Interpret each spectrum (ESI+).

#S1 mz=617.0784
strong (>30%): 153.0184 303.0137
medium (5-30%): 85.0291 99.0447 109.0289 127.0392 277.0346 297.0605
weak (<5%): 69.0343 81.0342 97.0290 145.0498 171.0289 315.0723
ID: The ion is C27H21O17+. Likely class: Tannins. Observed at 1.9 min.
Peak formulas, by exact mass: 85.0291 C4H5O2+; 97.0290 C5H5O2+; 99.0447 C5H7O2+; 109.0289 C6H5O2+; 127.0392 C6H7O3+; 153.0184 C7H5O4+; 277.0346 C13H9O7+

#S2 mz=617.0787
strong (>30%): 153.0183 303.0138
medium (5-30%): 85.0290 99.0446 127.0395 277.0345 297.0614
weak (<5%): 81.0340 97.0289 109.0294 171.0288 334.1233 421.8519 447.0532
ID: The ion is C27H21O17+. Likely class: Tannins. Observed at 2.0 min.
Peak formulas, by exact mass: 85.0290 C4H5O2+; 97.0289 C5H5O2+; 99.0446 C5H7O2+; 127.0395 C6H7O3+; 153.0183 C7H5O4+; 171.0288 C7H7O5+; 277.0345 C13H9O7+; 297.0614 C13H13O8+

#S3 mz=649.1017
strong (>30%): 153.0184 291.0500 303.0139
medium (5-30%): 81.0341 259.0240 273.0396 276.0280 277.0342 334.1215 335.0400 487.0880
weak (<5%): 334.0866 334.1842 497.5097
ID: Unknown. Observed at 2.0 min.

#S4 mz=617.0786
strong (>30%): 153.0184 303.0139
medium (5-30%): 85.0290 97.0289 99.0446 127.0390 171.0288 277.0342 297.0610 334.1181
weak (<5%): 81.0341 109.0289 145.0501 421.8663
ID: The ion is C27H21O17+. Likely class: Tannins. Observed at 2.0 min.
Peak formulas, by exact mass: 81.0341 C5H5O+; 85.0290 C4H5O2+; 97.0289 C5H5O2+; 99.0446 C5H7O2+; 109.0289 C6H5O2+; 127.0390 C6H7O3+; 153.0184 C7H5O4+; 171.0288 C7H7O5+; 297.0610 C13H13O8+

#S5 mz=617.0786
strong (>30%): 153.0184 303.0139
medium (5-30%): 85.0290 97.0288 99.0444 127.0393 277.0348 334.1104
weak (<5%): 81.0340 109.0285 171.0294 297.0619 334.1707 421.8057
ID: The ion is C27H21O17+. Likely class: Tannins. Observed at 2.0 min.
Peak formulas, by exact mass: 85.0290 C4H5O2+; 97.0288 C5H5O2+; 99.0444 C5H7O2+; 109.0285 C6H5O2+; 127.0393 C6H7O3+; 153.0184 C7H5O4+; 277.0348 C13H9O7+; 297.0619 C13H13O8+

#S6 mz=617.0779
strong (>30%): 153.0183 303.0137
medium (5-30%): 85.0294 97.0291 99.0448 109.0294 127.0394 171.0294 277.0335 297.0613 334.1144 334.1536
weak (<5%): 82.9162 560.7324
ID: The ion is C27H21O17+. Likely class: Tannins. Observed at 2.4 min.
Peak formulas, by exact mass: 85.0294 C4H5O2+; 97.0291 C5H5O2+; 99.0448 C5H7O2+; 109.0294 C6H5O2+; 127.0394 C6H7O3+; 153.0183 C7H5O4+; 171.0294 C7H7O5+; 297.0613 C13H13O8+

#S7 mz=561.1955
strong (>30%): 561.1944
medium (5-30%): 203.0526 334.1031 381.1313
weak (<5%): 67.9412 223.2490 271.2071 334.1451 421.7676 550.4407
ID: Ion C26H34NaO12+, likely [M+Na]+ of C26H34O12; structure open. Observed at 3.4 min.
Peak formulas, by exact mass: 203.0526 C6H12NaO6+; 271.2071 C19H27O+; 334.1031 C15H19NaO7+•; 381.1313 C20H22NaO6+; 561.1944 C26H34NaO12+ (precursor)
Candidates for C26H34O12 [M+Na]+, with the chance of each: 0.13 Tanegoside (Not validated), COc1cc(C2OCC(C(OC3OC(CO)C(O)C(O)C3O)c3ccc(O)c(OC)c3)C2CO)ccc1O; 0.87 none of these

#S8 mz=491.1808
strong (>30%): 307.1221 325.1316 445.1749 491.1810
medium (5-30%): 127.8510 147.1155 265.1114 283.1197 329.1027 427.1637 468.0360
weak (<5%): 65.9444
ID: No confident match or formula. Observed at 3.4 min.

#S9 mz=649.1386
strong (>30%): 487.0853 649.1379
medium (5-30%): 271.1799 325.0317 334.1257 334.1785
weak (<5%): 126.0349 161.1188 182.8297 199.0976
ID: Ion C27H30NaO17+, likely [M+Na]+ of C27H30O17; structure open. Likely class: Flavonoids. Observed at 3.5 min.
Peak formulas, by exact mass: 199.0976 C10H15O4+; 487.0853 C21H20NaO12+; 649.1379 C27H30NaO17+ (precursor)
Candidates for C27H30O17 [M+Na]+, with the chance of each: 0.24 q-Gal-glu, O=c1c(OC2OC(CO)C(O)C(O)C2O)c(-c2ccc(O)c(O)c2)oc2cc(OC3OC(CO)C(O)C(O)C3O)cc(O)c12; 0.76 none of these

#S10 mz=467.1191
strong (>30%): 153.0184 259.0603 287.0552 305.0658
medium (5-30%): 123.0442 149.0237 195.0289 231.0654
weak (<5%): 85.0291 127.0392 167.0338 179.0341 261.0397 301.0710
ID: Putatively Taxifolin 7-glucoside (C21H22O12, [M+H]+): Oc1ccc(C2Oc3cc(OC4OC(CO)C(O)C(O)C4O)cc(O)c3C(=O)C2O)cc1O Regioisomers cannot be ruled out by MS2. Class: Phenylpropanoids and polyketides > Flavonoids. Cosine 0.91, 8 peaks. Observed at 3.5 min.
Peak formulas, by exact mass: 123.0442 C7H7O2+; 149.0237 C8H5O3+; 153.0184 C7H5O4+; 195.0289 C9H7O5+; 231.0654 C13H11O4+; 259.0603 C14H11O5+; 287.0552 C15H11O6+; 305.0658 C15H13O7+

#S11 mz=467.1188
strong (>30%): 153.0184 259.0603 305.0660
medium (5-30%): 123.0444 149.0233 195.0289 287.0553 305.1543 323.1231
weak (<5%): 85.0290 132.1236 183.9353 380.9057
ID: [M+H]+ of C21H22O12. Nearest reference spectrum Taxifolin 7-glucoside, O=C1c2c(O)cc(OC3OC(CO)C(O)C(O)C3O)cc2OC(c2ccc(O)c(O)c2)C1O; the fit is partial, so an isomer is as likely. Class: Phenylpropanoids and polyketides > Flavonoids. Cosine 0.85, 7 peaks. Observed at 3.5 min.
Peak formulas, by exact mass: 123.0444 C7H7O2+; 149.0233 C8H5O3+; 153.0184 C7H5O4+; 195.0289 C9H7O5+; 259.0603 C14H11O5+; 287.0553 C15H11O6+; 305.0660 C15H13O7+

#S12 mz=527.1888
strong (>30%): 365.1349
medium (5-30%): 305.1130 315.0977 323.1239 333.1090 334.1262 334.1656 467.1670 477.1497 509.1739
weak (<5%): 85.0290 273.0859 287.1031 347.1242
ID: No annotation. Observed at 3.7 min.

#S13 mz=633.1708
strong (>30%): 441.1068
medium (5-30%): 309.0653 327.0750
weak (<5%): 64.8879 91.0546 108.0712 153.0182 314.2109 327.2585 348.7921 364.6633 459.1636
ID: No annotation. Observed at 3.7 min.

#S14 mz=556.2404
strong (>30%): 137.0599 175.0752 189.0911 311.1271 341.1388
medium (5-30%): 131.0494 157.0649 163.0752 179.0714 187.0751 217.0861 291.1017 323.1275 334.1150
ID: [M+NH4]+ of C26H34O12; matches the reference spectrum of COc1cc(C(O)C2COC(c3ccc(OC4OC(CO)C(O)C(O)C4O)c(OC)c3)C2CO)ccc1O. Isomers are not excluded. Belongs to Lignans, neolignans and related compounds / Lignan glycosides. Observed at 3.8 min.
Peak formulas, by exact mass: 137.0599 C8H9O2+; 157.0649 C11H9O+; 163.0752 C10H11O2+; 175.0752 C11H11O2+; 187.0751 C12H11O2+; 189.0911 C12H13O2+; 217.0861 C13H13O3+; 291.1017 C19H15O3+

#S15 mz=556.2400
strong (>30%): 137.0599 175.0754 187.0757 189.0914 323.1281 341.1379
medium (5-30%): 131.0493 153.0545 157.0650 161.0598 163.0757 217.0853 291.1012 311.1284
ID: Level 2: C26H34O12 | [M+NH4]+ | COc1cc(C(O)C2COC(c3ccc(OC4OC(CO)C(O)C(O)C4O)c(OC)c3)C2CO)ccc1O Stereochemistry is not determined. Compound class: Lignans, neolignans and related compounds / Lignan glycosides. Observed at 3.8 min.
Peak formulas, by exact mass: 137.0599 C8H9O2+; 153.0545 C8H9O3+; 157.0650 C11H9O+; 163.0757 C10H11O2+; 175.0754 C11H11O2+; 187.0757 C12H11O2+; 189.0914 C12H13O2+

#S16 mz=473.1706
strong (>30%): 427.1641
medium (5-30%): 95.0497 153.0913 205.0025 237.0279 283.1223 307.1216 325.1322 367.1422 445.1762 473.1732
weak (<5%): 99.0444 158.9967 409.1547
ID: No confident match or formula. Observed at 3.9 min.

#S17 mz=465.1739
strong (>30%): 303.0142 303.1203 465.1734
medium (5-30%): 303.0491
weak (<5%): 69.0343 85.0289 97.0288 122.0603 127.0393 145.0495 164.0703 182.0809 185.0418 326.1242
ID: Ion C21H30NaO10+, likely [M+Na]+ of C21H30O10; structure open. Observed at 3.9 min.
Peak formulas, by exact mass: 185.0418 C6H10NaO5+; 303.0491 C13H12NaO7+; 303.1203 C15H20NaO5+; 465.1734 C21H30NaO10+ (precursor)

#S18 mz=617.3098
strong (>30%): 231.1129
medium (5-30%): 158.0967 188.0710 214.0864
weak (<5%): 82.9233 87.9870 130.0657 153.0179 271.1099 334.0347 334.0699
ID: No annotation. Observed at 3.9 min.

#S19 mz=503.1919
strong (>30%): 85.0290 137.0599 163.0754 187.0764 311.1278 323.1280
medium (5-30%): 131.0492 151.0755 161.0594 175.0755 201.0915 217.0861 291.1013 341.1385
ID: The ion is C26H31O10+. Observed at 4.0 min.
Peak formulas, by exact mass: 85.0290 C4H5O2+; 131.0492 C9H7O+; 137.0599 C8H9O2+; 151.0755 C9H11O2+; 161.0594 C10H9O2+; 163.0754 C10H11O2+; 175.0755 C11H11O2+; 187.0764 C12H11O2+; 201.0915 C13H13O2+; 217.0861 C13H13O3+; 323.1280 C20H19O4+

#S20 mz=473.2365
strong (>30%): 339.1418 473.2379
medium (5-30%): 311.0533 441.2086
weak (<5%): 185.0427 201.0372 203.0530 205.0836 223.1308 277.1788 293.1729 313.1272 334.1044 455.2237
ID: Ion C21H38NaO10+, likely [M+Na]+ of C21H38O10; structure open. Observed at 4.0 min.
Peak formulas, by exact mass: 201.0372 C6H10NaO6+; 339.1418 C15H24NaO7+; 473.2379 C21H38NaO10+ (precursor)

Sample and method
Organism or sample type: Oenothera biennis
Instrument: Orbitrap Fusion
Study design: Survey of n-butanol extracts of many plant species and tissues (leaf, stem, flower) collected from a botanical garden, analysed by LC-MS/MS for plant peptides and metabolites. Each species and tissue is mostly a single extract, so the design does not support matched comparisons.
Material: leaf
Setting: botanical garden, adult live plants
Title: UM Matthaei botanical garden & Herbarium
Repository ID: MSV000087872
